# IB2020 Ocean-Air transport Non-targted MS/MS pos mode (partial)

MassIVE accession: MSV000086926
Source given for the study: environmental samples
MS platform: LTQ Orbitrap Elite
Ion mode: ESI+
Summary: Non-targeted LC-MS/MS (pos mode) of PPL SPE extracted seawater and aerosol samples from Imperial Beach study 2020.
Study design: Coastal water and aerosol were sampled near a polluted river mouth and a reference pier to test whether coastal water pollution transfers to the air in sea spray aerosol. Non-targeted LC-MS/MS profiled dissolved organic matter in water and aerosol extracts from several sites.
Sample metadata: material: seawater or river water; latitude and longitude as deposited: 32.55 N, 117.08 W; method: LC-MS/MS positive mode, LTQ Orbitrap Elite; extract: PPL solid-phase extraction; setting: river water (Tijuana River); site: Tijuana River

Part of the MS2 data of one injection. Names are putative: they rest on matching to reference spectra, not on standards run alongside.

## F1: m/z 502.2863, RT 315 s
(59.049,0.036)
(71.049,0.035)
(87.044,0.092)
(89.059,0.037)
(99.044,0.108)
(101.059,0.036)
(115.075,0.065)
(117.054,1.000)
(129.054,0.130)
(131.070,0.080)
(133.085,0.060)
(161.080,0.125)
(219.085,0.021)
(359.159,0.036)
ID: Ion C21H44NO12+, likely [M+NH4]+ of C21H40O12; structure open. Estimated probability 0.96.
Ranked candidates for C21H40O12 [M+NH4]+: COC(=O)CCOCCOCCOCCOCCOCCOCCOCCOCCC(=O)O, p=0.28; COC(=O)CCOCCOCCOCCOCCOCCOCCOCCOCC(=O)OC, p=0.14; CC(=O)OCCOCCOCCOCCOCCOCCOCCOCCOCCC(=O)O, p=0.06; something else, p=0.52

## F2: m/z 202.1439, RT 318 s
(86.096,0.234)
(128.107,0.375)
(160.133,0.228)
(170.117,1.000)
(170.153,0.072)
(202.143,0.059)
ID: Ion C10H20NO3+, likely [M+H]+ of C10H19NO3; structure open. Estimated probability 0.98.

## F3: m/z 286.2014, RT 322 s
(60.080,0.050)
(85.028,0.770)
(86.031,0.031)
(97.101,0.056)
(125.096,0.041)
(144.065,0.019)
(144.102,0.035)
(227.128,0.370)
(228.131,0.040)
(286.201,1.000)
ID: Composition C15H28NO4+; not identified further. Estimated probability 1.00.

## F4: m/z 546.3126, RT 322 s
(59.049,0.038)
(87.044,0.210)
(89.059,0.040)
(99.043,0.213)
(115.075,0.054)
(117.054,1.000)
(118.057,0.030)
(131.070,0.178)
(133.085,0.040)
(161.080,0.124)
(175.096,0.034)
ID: Ion C23H48NO13+, likely [M+NH4]+ of C23H44O13; structure open. Estimated probability 0.99.
Ranked candidates for C23H44O13 [M+NH4]+: COC(=O)CCOCCOCCOCCOCCOCCOCCOCCOCCOCCC(=O)O, p=0.18; COC(=O)CCOCCOCCOCCOCCOCCOCCOCCOCCOCC(=O)OC, p=0.06; something else, p=0.76

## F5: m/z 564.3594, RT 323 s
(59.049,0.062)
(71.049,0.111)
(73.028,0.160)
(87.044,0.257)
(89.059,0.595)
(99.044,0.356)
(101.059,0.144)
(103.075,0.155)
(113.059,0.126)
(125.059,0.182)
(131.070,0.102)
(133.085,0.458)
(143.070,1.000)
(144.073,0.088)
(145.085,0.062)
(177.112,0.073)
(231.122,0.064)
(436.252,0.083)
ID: Ion C24H54NO13+, likely [M+NH4]+ of C24H50O13; structure open. Likely class: Organooxygen compounds. Estimated probability 0.94.
Ranked candidates for C24H50O13 [M+NH4]+: dodecaethylene glycol, OCCOCCOCCOCCOCCOCCOCCOCCOCCOCCOCCOCCO, p=0.20; something else, p=0.80

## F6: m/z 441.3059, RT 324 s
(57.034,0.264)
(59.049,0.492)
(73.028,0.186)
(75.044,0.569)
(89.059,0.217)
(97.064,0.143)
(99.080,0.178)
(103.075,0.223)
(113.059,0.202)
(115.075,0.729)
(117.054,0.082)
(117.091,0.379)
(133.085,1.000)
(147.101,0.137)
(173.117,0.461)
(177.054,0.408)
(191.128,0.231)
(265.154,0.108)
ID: Ion C21H45O9+, likely [M+H]+ of C21H44O9; structure open. Estimated probability 0.97.
Ranked candidates for C21H44O9 [M+H]+: CC(O)COC(C)COCC(COCC(C)OCC(C)O)OCC(C)OCC(C)O, p=0.11; CC(CO)OCC(C)OCC(C)OCC(C)OCC(C)OCC(C)OCC(O)CO, p=0.04; something else, p=0.85

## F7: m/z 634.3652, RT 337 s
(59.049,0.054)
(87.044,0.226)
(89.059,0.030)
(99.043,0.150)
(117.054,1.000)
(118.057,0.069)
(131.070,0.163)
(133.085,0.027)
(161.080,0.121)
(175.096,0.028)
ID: Ion C27H56NO15+, likely [M+NH4]+ of C27H52O15; structure open. Likely class: Carboxylic acids and derivatives. Estimated probability 0.98.
Ranked candidates for C27H52O15 [M+NH4]+: COC(=O)CCOCCOCCOCCOCCOCCOCCOCCOCCOCCOCCOCCC(=O)O, p=0.23; COC(=O)CCOCCOCCOCCOCCOCCOCCOCCOCCOCCOCCOCC(=O)OC, p=0.20; CC(=O)OCCOCCOCCOCCOCCOCCOCCOCCOCCOCCOCCOCCC(=O)O, p=0.06; something else, p=0.51

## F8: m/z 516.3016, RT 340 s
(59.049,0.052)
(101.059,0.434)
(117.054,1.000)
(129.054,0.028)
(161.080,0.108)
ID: Ion C22H46NO12+, likely [M+NH4]+ of C22H42O12; structure open. Estimated probability 0.98.
Ranked candidates for C22H42O12 [M+NH4]+: CCOC(=O)CCOCCOCCOCCOCCOCCOCCOCCOCC(=O)OC, p=0.06; COC(=O)COCCOCCOCCOCCOCCOCCOCCOCCOCC(C)=O (in silico), p=0.05; COC(=O)CCCOCCOCCOCCOCCOCCOCCOCCOCC(=O)OC (in silico), p=0.03; something else, p=0.86

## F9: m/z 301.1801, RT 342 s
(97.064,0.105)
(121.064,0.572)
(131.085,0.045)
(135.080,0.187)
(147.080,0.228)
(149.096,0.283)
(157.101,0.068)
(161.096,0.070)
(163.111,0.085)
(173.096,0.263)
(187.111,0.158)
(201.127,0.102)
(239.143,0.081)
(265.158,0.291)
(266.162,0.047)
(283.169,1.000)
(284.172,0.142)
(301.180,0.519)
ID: Ion C19H25O3+, likely [M+H]+ of C19H24O3; structure open. Likely class: Steroids and steroid derivatives. Estimated probability 1.00.
Ranked candidates for C19H24O3 [M+H]+: CC12C=CC(=O)C=C1CCC1C2C(O)CC2(C)C(=O)CCC12, p=0.15; CC12C=CC(=O)CC1=CC(O)C1C2CCC2(C)C(=O)CCC12, p=0.04; CC12C=CC(=O)C=C1CCC1C2CC(O)C2(C)C(=O)CCC12, p=0.03; 14-Hydroxyandrosta-1,4-diene-3,17-dione, CC12C=CC(=O)C=C1CCC1C2CCC2(C)C(=O)CCC12O, p=0.03; something else, p=0.75

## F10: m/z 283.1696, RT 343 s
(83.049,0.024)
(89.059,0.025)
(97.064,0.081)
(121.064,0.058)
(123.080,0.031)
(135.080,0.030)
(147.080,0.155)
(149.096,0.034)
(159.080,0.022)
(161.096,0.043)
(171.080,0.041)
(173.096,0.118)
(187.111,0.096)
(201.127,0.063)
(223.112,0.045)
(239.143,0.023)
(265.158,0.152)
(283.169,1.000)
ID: Composition C19H23O2+; not identified further. Estimated probability 1.00.

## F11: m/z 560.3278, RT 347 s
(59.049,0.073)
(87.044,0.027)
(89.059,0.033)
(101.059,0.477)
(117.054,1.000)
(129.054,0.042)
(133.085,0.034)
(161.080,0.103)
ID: Ion C24H50NO13+, likely [M+NH4]+ of C24H46O13; structure open. Likely class: Carboxylic acids and derivatives. Estimated probability 0.99.
Ranked candidates for C24H46O13 [M+NH4]+: CCOC(=O)CCOCCOCCOCCOCCOCCOCCOCCOCCOCC(=O)OC, p=0.10; COC(=O)CCCOCCOCCOCCOCCOCCOCCOCCOCCOCC(=O)OC (in silico), p=0.04; COC(=O)COCCOCCOCCOCCOCCOCCOCCOCCOCCOCC(C)=O (in silico), p=0.03; something else, p=0.83

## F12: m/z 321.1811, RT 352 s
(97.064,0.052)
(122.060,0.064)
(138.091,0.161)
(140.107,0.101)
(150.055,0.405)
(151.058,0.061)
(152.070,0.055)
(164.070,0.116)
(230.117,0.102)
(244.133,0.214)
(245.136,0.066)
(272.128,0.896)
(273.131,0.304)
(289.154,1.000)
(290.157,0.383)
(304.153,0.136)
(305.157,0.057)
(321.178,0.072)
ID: Ion C17H25N2O4+, likely [M+H]+ of C17H24N2O4; structure open. Estimated probability 0.86.

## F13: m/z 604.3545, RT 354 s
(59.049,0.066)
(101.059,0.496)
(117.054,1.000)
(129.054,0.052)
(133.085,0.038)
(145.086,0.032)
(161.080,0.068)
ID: Ion C26H54NO14+, likely [M+NH4]+ of C26H50O14; structure open. Estimated probability 0.93.
Ranked candidates for C26H50O14 [M+NH4]+: COC(=O)CCOCCOCCOCCOCCOCCOCCOCCOCCOCCOCCC(=O)OC, p=0.12; CCOC(=O)CCOCCOCCOCCOCCOCCOCCOCCOCCOCCOCC(=O)OC, p=0.09; COC(=O)COCCOCCOCCOCCOCCOCCOCCOCCOCCOCCOCC1CO1 (in silico), p=0.03; something else, p=0.76

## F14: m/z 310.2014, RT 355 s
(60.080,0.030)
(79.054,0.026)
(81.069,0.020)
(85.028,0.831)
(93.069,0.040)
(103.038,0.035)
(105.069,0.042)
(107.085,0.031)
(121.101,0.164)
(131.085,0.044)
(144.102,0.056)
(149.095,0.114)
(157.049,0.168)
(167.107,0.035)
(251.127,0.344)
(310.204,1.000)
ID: [M+H]+ of CAR 10:3, C17H27NO4 (rule-based lipid annotation).

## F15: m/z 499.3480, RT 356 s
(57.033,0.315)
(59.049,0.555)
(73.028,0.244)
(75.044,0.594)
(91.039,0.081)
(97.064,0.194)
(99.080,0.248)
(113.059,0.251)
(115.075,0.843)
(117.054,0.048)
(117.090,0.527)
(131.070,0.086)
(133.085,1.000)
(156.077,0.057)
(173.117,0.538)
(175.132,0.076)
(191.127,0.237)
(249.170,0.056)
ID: Composition C24H51O10+; not identified further. Estimated probability 0.97.

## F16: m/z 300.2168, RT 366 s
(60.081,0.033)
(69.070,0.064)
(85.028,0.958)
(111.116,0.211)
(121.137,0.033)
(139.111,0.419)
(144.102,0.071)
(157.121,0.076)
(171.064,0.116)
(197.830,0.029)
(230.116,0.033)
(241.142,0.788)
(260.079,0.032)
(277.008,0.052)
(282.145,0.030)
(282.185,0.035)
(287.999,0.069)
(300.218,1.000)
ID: [M+H]+ of CAR 9:1, C16H29NO4 (rule-based lipid annotation).

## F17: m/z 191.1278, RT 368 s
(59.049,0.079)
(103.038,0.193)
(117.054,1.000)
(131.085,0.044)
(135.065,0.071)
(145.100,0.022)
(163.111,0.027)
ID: Ion C9H19O4+, likely [M+H]+ of C9H18O4; structure open. Estimated probability 0.95.

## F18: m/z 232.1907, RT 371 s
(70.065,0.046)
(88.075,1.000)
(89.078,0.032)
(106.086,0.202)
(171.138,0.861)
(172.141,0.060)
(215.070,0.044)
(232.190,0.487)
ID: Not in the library, but it fragments like Lauryl diethanolamide (CCCCCCCCCCCC(=O)N(CCO)CCO) offset by -56.0626 = -C4H8. Ion C12H26NO3+, neutral C12H25NO3. Reads as C4H8 fewer (shorter chain). Treat the relationship as a lead only.

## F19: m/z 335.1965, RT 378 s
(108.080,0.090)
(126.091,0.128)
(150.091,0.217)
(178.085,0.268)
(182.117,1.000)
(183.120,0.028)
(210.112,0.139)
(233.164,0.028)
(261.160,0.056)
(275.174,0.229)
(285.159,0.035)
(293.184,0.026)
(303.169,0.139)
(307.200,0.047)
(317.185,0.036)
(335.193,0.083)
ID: Ion C18H27N2O4+, likely [M+H]+ of C18H26N2O4; structure open. Estimated probability 0.85.

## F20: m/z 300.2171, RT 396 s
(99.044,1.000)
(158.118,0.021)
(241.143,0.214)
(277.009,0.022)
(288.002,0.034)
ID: Composition C16H30NO4+; not identified further. Estimated probability 1.00.
Ranked candidates for C16H30NO4 [M]+: [4-carboxy-3-[(E)-oct-2-enoyl]oxybutyl]-trimethylazanium, CCCCCC=CC(=O)OC(CC[N+](C)(C)C)CC(=O)O, p=0.24; something else, p=0.76

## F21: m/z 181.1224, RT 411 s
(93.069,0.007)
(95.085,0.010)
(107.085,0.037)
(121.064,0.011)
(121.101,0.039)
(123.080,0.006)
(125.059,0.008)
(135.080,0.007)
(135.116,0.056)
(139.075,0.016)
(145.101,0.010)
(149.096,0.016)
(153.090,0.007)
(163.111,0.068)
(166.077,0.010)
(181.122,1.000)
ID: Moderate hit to Dihydroactinidiolide, CC1(C)CCCC2(C)OC(=O)C=C12; C11H16O2 as [M+H]+. The formula is firmer than the structure.

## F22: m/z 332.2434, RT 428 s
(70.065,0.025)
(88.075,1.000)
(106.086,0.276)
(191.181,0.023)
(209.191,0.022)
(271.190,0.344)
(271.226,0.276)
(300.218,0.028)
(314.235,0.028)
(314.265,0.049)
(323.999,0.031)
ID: Ion C17H34NO5+, likely [M+H]+ of C17H33NO5; structure open. Estimated probability 0.96.
Ranked candidates for C17H33NO5 [M+H]+: O=C(O)CCCCCCCCCCCC(=O)OCCNCCO (in silico), p=0.21; something else, p=0.79

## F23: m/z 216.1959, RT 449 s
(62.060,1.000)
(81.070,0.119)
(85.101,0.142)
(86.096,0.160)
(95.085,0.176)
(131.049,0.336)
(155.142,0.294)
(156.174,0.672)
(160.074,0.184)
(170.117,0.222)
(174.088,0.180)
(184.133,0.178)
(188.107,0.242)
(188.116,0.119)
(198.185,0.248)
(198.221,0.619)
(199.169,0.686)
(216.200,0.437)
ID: Ion C12H26NO2+, likely [M+H]+ of C12H25NO2; structure open. Estimated probability 0.92.
Ranked candidates for C12H25NO2 [M+H]+: NAE 10:0, CCCCCCCCCC(=O)NCCO, p=0.44; 2-aminoethyl decanoate, CCCCCCCCCC(=O)OCCN, p=0.08; something else, p=0.48

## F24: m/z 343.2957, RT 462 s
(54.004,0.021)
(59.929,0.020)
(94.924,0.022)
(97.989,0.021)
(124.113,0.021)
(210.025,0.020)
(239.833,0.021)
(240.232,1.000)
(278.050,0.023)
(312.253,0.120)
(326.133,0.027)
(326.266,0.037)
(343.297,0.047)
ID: Composition C19H39N2O3+; not identified further. Likely class: Carboxylic acids and derivatives. Estimated probability 0.99.

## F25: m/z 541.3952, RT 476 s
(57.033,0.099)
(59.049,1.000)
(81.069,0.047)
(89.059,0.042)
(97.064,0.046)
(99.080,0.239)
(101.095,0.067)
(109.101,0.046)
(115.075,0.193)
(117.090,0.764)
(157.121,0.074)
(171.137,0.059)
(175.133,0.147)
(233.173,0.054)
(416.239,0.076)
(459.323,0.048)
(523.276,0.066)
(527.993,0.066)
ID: Level 3: C27H56O10 | [M+H]+ | PPG (9) or isomer | CC(O)COC(C)COC(C)COC(C)COC(C)COC(C)COC(C)COC(C)COC(C)CO

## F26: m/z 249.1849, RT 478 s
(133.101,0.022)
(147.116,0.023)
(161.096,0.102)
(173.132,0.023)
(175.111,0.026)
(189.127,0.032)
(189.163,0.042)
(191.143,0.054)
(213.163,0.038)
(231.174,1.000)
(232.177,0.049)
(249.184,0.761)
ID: Ion C16H25O2+, likely [M+H]+ of C16H24O2; structure open. Estimated probability 0.98.
Ranked candidates for C16H24O2 [M+H]+: CC1=C2CC3CC(CO)C(C)C2(CC1=O)C3(C)C, p=0.13; CCCC1CCC2=C(CCC3(C)C2=CCC3O)O1, p=0.08; CC1(C)CCCC2(C)C1=CC(=O)C1(C)OCCC21, p=0.04; something else, p=0.75

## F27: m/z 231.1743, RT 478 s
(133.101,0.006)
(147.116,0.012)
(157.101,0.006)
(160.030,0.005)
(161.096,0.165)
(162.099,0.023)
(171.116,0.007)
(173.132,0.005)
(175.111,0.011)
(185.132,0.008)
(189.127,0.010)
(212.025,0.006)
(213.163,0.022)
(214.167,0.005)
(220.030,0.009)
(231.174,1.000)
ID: Composition C16H23O+; not identified further. Estimated probability 0.99.

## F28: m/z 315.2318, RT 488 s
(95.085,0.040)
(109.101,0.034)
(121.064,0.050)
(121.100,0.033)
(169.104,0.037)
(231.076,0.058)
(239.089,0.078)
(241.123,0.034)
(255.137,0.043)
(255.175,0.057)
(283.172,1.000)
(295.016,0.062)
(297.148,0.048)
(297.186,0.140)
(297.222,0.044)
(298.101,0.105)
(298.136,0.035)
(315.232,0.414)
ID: No annotation.

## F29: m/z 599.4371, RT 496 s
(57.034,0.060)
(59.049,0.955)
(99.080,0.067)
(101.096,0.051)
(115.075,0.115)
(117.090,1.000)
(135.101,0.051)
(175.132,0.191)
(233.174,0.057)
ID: [M+H]+, C30H62O11, CC(O)COC(C)COC(C)COC(C)COC(C)COC(C)COC(C)COC(C)COC(C)COC(C)CO, PPG (10) [level 2]
